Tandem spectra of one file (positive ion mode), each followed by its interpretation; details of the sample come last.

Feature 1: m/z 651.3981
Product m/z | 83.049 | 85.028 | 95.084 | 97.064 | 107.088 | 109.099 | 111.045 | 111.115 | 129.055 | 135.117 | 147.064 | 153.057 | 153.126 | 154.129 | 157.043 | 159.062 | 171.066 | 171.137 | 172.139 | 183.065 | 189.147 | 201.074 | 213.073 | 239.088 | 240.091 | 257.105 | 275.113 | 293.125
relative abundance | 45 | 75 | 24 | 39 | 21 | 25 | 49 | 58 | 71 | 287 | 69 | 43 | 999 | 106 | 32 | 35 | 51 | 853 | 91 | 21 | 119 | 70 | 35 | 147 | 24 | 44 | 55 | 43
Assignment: The ion is C32H59O13+. Class: Fatty Acyls. Observed at 299 s.
Fragment ions: 293.125: C12H21O8+; 275.113: C12H19O7+; 257.105: C12H17O6+; 239.088: C19H11+; 201.074: C9H13O5+; 189.147: C10H21O3+; 171.137: C10H19O2+; 171.066: C8H11O4+; 153.126: C10H17O+; 147.064: C6H11O4+; 135.117: C10H15+; 129.055: C6H9O3+; 111.045: C6H7O2+; 85.028: C4H5O2+; 83.049: C5H7O+

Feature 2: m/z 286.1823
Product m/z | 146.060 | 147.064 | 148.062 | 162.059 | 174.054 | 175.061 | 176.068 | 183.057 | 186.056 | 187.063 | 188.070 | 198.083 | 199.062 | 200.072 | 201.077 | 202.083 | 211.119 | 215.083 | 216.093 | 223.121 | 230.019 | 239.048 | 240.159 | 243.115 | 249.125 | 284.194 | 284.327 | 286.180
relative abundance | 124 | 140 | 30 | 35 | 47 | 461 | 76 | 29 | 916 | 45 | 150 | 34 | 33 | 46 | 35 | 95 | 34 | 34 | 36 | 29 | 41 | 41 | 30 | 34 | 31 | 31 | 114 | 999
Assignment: C18H24NO2+; most likely C18H23NO2 as [M+H]+. No structure assigned. Class: Quinolines and derivatives. Observed at 307 s.
Fragment ions: 286.180: C18H24NO2+ precursor; 200.072: C12H10NO2+ loss of C6H14; 188.070: C11H10NO2+ loss of C7H14; 186.056: C11H8NO2+; 174.054: C10H8NO2+; 146.060: C9H8NO+
Chance of each structure for C18H23NO2 [M+H]+: 1-hydroxy-2-(non-1-en-1-yl)quinolin-4-one, CCCCCCCC=Cc1cc(=O)c2ccccc2n1O, p=30%; CCCCCCCC=Cc1[nH]c2ccccc2c(=O)c1O (in silico), p=12%; not listed, p=58%

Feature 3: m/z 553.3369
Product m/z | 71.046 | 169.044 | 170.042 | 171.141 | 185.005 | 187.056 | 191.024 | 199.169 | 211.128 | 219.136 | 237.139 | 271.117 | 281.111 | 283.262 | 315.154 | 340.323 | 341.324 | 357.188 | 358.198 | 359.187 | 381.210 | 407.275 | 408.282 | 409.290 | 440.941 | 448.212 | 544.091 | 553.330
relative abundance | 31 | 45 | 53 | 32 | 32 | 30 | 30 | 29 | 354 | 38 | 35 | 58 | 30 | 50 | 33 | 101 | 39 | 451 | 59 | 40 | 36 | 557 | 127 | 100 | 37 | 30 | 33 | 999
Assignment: C28H50NaO9+; most likely C28H50O9 as [M+Na]+. No structure assigned. Class: Fatty Acyls. Observed at 338 s.
Fragment ions: 553.330: C28H50NaO9+ precursor; 407.275: C22H40NaO5+; 381.210: C17H33O9+; 341.324: C25H41+; 283.262: C18H35O2+; 199.169: C12H23O2+; 185.005: C5H6NaO6+
Chance of each structure for C28H50O9 [M+Na]+: CCCCCCC=CCC(CC(=O)OC(CCCCCCC)CC(=O)O)OC1OC(C)C(O)C(O)C1O, p=12%; CCCCCCCC=CC(CC(=O)O)OC(=O)CC(CCCCCCC)OC1OC(C)C(O)C(O)C1O (in silico), p=11%; not listed, p=77%

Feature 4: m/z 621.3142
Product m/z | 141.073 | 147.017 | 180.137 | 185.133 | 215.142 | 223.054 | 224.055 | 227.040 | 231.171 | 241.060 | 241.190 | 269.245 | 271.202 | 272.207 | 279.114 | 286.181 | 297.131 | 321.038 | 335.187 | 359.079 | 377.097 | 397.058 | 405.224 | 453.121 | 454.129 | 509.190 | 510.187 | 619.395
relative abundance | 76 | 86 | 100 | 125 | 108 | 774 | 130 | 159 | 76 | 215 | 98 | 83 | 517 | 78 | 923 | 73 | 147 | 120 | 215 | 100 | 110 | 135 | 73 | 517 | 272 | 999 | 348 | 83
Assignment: C33H51O7P2+; most likely C33H50O7P2 as [M+H]+. No structure assigned. Observed at 430 s.
Fragment ions: 509.190: C25H35O7P2+; 453.121: C21H27O7P2+; 397.058: C17H19O7P2+; 359.079: C15H21O6P2+; 271.202: C19H27O+; 269.245: C17H33O2+; 241.060: C11H14O4P+; 215.142: C15H19O+; 185.133: C14H17+
Chance of each structure for C33H50O7P2 [M+H]+: CC(C)(C)c1ccc(OP2OCC3(CO2)COP(=O)(Oc2ccc(C(C)(C)C)cc2C(C)(C)C)OC3)c(C(C)(C)C)c1, p=45%; not listed, p=55%

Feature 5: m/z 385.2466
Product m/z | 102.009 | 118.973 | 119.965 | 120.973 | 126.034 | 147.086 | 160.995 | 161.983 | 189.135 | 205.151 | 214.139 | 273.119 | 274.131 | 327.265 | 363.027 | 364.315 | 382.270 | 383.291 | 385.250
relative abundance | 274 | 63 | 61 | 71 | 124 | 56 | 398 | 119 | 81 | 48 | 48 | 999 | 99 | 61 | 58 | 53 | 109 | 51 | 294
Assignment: C19H37N4S2+; most likely C19H36N4S2 as [M+H]+. No structure assigned. Observed at 440 s.
Fragment ions: 273.119: C11H21N4S2+; 214.139: C10H20N3S+; 118.973: C2H3N2S2+
Chance of each structure for C19H36N4S2 [M+H]+: 6-(dioctylamino)-1H-1,3,5-triazine-2,4-dithione, CCCCCCCCN(CCCCCCCC)c1nc(=S)[nH]c(=S)[nH]1, p=17%; 4,6-bis(octylsulfanyl)-1,3,5-triazin-2-amine, CCCCCCCCSc1nc(N)nc(SCCCCCCCC)n1, p=8%; 6-[bis(2-ethylhexyl)amino]-1H-1,3,5-triazine-2,4-dithione, CCCCC(CC)CN(CC(CC)CCCC)c1nc(=S)[nH]c(=S)[nH]1, p=6%; not listed, p=69%

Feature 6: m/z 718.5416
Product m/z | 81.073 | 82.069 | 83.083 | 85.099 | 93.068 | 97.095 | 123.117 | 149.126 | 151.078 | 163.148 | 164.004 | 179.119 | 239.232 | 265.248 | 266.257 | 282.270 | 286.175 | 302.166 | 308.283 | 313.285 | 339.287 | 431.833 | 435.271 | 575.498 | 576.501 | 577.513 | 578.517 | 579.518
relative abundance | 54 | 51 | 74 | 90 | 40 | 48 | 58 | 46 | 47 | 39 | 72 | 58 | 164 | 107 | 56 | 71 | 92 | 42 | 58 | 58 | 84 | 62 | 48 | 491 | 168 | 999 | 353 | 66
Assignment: The ion is C39H77NO8P+. Class: Glycerophospholipids. Observed at 445 s.
Fragment ions: 339.287: C21H39O3+; 123.117: C9H15+; 93.068: C7H9+; 85.099: C6H13+

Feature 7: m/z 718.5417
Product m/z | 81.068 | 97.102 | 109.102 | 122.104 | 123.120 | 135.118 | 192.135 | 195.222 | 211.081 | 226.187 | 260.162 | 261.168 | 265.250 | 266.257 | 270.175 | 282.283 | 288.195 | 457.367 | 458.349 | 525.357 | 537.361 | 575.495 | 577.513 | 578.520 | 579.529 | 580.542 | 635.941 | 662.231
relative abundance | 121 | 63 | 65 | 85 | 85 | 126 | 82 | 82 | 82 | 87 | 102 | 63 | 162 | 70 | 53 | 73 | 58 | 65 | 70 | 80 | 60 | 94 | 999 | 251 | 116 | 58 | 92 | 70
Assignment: The ion is C39H77NO8P+. Class: Glycerophospholipids. Observed at 463 s.
Fragment ions: 537.361: C27H54O8P+; 525.357: C26H54O8P+; 288.195: C18H26NO2+; 265.250: C18H33O+; 261.168: C13H25O5+; 135.118: C10H15+; 109.102: C8H13+; 97.102: C7H13+

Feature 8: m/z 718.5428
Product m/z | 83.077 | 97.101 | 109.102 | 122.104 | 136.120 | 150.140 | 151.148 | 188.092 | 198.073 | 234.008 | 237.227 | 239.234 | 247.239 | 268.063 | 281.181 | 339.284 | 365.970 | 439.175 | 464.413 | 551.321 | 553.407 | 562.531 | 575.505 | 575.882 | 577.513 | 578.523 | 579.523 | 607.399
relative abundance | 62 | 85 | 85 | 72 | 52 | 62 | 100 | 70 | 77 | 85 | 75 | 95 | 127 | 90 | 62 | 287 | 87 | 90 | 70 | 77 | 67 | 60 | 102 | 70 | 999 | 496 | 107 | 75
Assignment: The ion is C39H77NO8P+. Class: Glycerophospholipids. Observed at 465 s.
Fragment ions: 578.523: C33H73NO4P+; 575.505: C37H67O4+; 562.531: C33H73NO3P+; 464.413: C29H54NO3+; 239.234: C16H31O+; 188.092: C8H14NO4+; 151.148: C11H19+; 109.102: C8H13+; 97.101: C7H13+

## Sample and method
Organism or sample type: Pseudomonas aeruginosa
Mass spectrometer: microTOF LC
Sample: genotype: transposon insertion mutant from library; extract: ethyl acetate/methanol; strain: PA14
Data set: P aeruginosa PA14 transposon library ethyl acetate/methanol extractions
